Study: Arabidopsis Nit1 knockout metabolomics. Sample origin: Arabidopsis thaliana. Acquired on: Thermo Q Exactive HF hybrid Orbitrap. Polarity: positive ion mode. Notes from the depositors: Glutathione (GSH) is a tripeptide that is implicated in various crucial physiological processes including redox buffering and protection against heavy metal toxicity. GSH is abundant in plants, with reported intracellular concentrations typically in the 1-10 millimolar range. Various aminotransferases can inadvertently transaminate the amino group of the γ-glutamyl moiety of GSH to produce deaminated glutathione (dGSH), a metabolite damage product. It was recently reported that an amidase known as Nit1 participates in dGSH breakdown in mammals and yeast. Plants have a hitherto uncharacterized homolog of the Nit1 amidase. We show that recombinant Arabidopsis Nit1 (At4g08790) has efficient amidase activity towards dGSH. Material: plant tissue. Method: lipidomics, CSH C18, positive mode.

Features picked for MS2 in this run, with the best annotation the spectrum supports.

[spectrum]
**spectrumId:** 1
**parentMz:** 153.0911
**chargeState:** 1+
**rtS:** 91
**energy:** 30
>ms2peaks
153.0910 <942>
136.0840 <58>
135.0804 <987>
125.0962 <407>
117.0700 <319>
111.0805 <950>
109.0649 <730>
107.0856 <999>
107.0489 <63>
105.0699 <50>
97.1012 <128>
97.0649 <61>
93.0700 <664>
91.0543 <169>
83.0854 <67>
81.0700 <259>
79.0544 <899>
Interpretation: The ion is C9H13O2+. Estimated probability 1.00.
Peak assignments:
79.0544 = C6H7+ (C3H6O2 lost)
81.0700 = C6H9+ (C3H4O2 lost)
83.0854 = C6H11+ (C3H2O2 lost)
91.0543 = C7H7+ (C2H6O2 lost)
93.0700 = C7H9+ (C2H4O2 lost)
97.0649 = C6H9O+ (C3H4O lost)
97.1012 = C7H13+ (C2O2 lost)
105.0699 = C8H9+ (CH4O2 lost)
107.0489 = C7H7O+ (C2H6O lost)
107.0856 = C8H11+ (CH2O2 lost)
109.0649 = C7H9O+ (C2H4O lost)
111.0805 = C7H11O+ (C2H2O lost)
117.0700 = C9H9+ (2 H2O lost)
125.0962 = C8H13O+ (CO lost)
135.0804 = C9H11O+ (H2O lost)
153.0910 = precursor

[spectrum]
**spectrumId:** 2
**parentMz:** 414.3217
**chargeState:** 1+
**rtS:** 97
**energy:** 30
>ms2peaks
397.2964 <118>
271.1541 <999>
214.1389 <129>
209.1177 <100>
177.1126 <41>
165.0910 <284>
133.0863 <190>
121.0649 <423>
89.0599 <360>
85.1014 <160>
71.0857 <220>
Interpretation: The ion is C23H44NO5+. Estimated probability 1.00.
Peak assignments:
71.0857 = C5H11+
85.1014 = C6H13+
121.0649 = C8H9O+
165.0910 = C10H13O2+
209.1177 = C12H17O3+
271.1541 = C14H23O5+ (C9H21N lost)
397.2964 = C23H41O5+ (NH3 lost)

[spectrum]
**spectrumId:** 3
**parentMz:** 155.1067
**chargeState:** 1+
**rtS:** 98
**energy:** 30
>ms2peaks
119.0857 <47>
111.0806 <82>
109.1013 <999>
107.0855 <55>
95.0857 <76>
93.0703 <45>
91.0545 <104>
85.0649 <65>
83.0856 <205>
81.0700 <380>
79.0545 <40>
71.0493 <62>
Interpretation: The ion is C9H15O2+. Estimated probability 1.00.
Peak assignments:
71.0493 = C4H7O+ (C5H8O lost)
79.0545 = C6H7+ (C3H8O2 lost)
81.0700 = C6H9+ (C3H6O2 lost)
83.0856 = C6H11+ (C3H4O2 lost)
85.0649 = C5H9O+ (C4H6O lost)
91.0545 = C7H7+ (C2H8O2 lost)
93.0703 = C7H9+ (C2H6O2 lost)
95.0857 = C7H11+ (C2H4O2 lost)
107.0855 = C8H11+ (CH4O2 lost)
109.1013 = C8H13+ (CH2O2 lost)
111.0806 = C7H11O+ (C2H4O lost)
119.0857 = C9H11+ (2 H2O lost)

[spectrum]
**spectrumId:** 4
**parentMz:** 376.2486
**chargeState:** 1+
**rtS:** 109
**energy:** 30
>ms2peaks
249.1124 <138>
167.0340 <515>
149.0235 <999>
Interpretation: The ion is C22H34NO4+. Likely class: Benzene and substituted derivatives. Estimated probability 0.98.
Peak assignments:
149.0235 = C8H5O3+
167.0340 = C8H7O4+
249.1124 = C14H17O4+ (C8H17N lost)

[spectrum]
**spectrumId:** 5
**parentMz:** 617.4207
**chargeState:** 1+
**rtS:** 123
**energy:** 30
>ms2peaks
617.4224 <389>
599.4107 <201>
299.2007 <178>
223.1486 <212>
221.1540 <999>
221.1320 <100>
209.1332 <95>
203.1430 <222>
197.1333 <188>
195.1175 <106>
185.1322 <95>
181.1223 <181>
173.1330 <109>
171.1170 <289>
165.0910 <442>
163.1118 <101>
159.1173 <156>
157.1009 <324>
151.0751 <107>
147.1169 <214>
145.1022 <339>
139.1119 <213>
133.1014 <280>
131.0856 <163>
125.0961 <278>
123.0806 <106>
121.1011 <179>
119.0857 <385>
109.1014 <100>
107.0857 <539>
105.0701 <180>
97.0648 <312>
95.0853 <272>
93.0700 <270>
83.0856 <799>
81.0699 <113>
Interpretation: Ion C40H57O5+, likely [M+H]+ of C40H56O5; structure open. Likely class: Prenol lipids. Estimated probability 0.87.
Peak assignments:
81.0699 = C6H9+
83.0856 = C6H11+
93.0700 = C7H9+
95.0853 = C7H11+
97.0648 = C6H9O+
105.0701 = C8H9+
107.0857 = C8H11+
109.1014 = C8H13+
119.0857 = C9H11+
121.1011 = C9H13+
123.0806 = C8H11O+
125.0961 = C8H13O+
131.0856 = C10H11+
133.1014 = C10H13+
139.1119 = C9H15O+
145.1022 = C11H13+
147.1169 = C11H15+
151.0751 = C9H11O2+
157.1009 = C12H13+
159.1173 = C12H15+
163.1118 = C11H15O+
165.0910 = C10H13O2+
171.1170 = C13H15+
173.1330 = C13H17+
181.1223 = C11H17O2+
185.1322 = C14H17+
195.1175 = C15H15+
197.1333 = C15H17+
203.1430 = C14H19O+
209.1332 = C16H17+
221.1320 = C17H17+
221.1540 = C14H21O2+
223.1486 = C17H19+
299.2007 = C20H27O2+
599.4107 = C40H55O4+ (H2O lost)
617.4224 = precursor

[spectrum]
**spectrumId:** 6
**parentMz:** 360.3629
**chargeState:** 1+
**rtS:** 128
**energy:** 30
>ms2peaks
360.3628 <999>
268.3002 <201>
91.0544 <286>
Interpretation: Cetalkonium, CCCCCCCCCCCCCCCC[N+](C)(C)Cc1ccccc1 or a close isomer (C25H46N, [M]+). Likely class: Benzene and substituted derivatives. Estimated probability 0.91.
Possible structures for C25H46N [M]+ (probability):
Cetalkonium, CCCCCCCCCCCCCCCC[N+](C)(C)Cc1ccccc1, p=91%
other, p=9%
Peak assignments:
91.0544 = C7H7+
268.3002 = C18H38N+ (C7H8 lost)
360.3628 = precursor

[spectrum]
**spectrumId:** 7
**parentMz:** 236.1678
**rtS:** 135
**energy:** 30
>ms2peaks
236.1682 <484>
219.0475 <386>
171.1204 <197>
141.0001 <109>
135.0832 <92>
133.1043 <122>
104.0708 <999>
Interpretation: No annotation.

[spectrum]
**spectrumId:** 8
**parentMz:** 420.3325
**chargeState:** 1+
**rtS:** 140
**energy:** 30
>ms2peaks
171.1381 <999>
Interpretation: The ion is C22H46NO6+. Estimated probability 0.97.
Peak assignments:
171.1381 = C10H19O2+

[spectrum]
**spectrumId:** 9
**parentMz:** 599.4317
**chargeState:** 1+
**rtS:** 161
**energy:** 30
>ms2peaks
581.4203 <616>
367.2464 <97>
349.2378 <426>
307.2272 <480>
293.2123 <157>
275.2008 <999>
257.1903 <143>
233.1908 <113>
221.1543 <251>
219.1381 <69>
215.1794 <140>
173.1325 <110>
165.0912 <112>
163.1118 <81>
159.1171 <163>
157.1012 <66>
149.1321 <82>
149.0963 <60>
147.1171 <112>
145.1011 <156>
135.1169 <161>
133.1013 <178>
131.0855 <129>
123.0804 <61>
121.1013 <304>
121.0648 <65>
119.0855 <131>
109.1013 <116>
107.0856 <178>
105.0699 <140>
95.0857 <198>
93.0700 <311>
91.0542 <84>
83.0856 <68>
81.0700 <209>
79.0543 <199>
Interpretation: Tentative composition C37H59O6+. Estimated probability 0.70.
Peak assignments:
79.0543 = C6H7+
81.0700 = C6H9+
83.0856 = C6H11+
91.0542 = C7H7+
93.0700 = C7H9+
95.0857 = C7H11+
105.0699 = C8H9+
107.0856 = C8H11+
109.1013 = C8H13+
119.0855 = C9H11+
121.0648 = C8H9O+
121.1013 = C9H13+
123.0804 = C8H11O+
131.0855 = C10H11+
133.1013 = C10H13+
135.1169 = C10H15+
145.1011 = C11H13+
147.1171 = C11H15+
149.0963 = C10H13O+
149.1321 = C11H17+
157.1012 = C12H13+
159.1171 = C12H15+
163.1118 = C11H15O+
165.0912 = C10H13O2+
173.1325 = C13H17+
215.1794 = C16H23+
219.1381 = C14H19O2+
221.1543 = C14H21O2+
233.1908 = C16H25O+
257.1903 = C18H25O+
275.2008 = C18H27O2+
293.2123 = C18H29O3+
307.2272 = C19H31O3+
349.2378 = C21H33O4+
581.4203 = C37H57O5+ (H2O lost)

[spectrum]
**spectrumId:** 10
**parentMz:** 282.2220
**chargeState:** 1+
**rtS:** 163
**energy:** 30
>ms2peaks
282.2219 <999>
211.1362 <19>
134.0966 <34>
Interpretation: The ion is C20H28N+. Estimated probability 0.99.
Peak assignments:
134.0966 = C9H12N+ (C11H16 lost)
211.1362 = C15H17N+•
282.2219 = precursor

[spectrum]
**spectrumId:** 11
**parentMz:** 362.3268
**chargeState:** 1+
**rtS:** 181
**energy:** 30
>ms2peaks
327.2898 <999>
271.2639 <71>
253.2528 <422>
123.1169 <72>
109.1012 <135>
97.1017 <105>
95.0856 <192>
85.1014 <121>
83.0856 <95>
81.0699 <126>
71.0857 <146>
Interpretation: [M+NH4]+ of C20H40O4. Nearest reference: MG 17:0; the fit is partial.
Peak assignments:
71.0857 = C5H11+
81.0699 = C6H9+
83.0856 = C6H11+
85.1014 = C6H13+
95.0856 = C7H11+
123.1169 = C9H15+
327.2898 = C20H39O3+ (H2O + NH3 lost)

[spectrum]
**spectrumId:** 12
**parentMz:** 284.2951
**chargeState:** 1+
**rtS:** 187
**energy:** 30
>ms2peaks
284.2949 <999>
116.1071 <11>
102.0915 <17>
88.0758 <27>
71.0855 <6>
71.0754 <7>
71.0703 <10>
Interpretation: Ion C18H38NO+, likely [M+H]+ of C18H37NO; structure open. Estimated probability 0.97.
Possible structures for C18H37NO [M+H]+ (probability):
N,N-dimethylhexadecanamide, CCCCCCCCCCCCCCCC(=O)N(C)C, p=10%
other, p=90%
Peak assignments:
71.0855 = C5H11+
88.0758 = C4H10NO+ (C14H28 lost)
102.0915 = C5H12NO+ (C13H26 lost)
116.1071 = C6H14NO+ (C12H24 lost)
284.2949 = precursor

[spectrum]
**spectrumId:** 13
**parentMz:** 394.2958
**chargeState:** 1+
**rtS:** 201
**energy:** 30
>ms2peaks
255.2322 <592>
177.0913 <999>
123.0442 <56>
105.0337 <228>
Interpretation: The ion is C23H40NO4+. Likely class: Benzene and substituted derivatives. Estimated probability 1.00.
Peak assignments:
105.0337 = C7H5O+
123.0442 = C7H7O2+
177.0913 = C11H13O2+
255.2322 = C16H31O2+ (C7H9NO2 lost)

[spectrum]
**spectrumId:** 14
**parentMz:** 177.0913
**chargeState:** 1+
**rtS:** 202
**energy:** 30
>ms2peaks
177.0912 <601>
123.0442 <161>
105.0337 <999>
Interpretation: The ion is C11H13O2+. Likely class: Benzene and substituted derivatives. Estimated probability 0.99.
Peak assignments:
105.0337 = C7H5O+ (C4H8O lost)
123.0442 = C7H7O2+ (C4H6 lost)
177.0912 = precursor

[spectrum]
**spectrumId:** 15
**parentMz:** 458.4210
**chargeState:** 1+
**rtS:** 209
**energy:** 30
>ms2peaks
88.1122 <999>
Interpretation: The ion is C27H56NO4+. Estimated probability 0.92.
Peak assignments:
88.1122 = C5H14N+

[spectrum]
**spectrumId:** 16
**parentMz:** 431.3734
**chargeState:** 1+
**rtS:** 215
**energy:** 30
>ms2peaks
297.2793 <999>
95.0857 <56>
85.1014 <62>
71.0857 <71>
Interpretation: Ion C25H51O5+, likely [M+H]+ of C25H50O5; structure open. Likely class: Fatty Acyls. Estimated probability 0.99.
Possible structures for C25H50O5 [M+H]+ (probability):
CCCCCCCCCCCCCCCC(=O)OCC(C)OCC(C)OCC(C)O (in silico), p=14%
CCCCCCCCCCCCCCCC(=O)OC(C)COC(C)COC(C)CO, p=8%
other, p=78%
Peak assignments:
71.0857 = C5H11+
85.1014 = C6H13+
95.0857 = C7H11+
297.2793 = C19H37O2+ (C6H14O3 lost)

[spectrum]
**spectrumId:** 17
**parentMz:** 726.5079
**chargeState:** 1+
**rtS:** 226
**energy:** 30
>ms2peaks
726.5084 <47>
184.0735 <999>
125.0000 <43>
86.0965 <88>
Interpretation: Ion C40H73NO8P+, likely [M+H]+ of C40H72NO8P; structure open. Estimated probability 0.97.
Peak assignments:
86.0965 = C5H12N+
125.0000 = C2H6O4P+
184.0735 = C5H15NO4P+
726.5084 = precursor

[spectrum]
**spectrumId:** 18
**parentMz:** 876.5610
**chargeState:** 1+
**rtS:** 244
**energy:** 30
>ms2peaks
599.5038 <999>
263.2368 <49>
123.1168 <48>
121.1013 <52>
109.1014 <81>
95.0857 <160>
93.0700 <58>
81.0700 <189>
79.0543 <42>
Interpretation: phosphatidylinositol; PI 36:4; C45H79O13P; [M+NH4]+.
Peak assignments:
79.0543 = C6H7+
81.0700 = C6H9+
93.0700 = C7H9+
95.0857 = C7H11+
109.1014 = C8H13+
121.1013 = C9H13+
123.1168 = C9H15+
263.2368 = C18H31O+
599.5038 = C39H67O4+
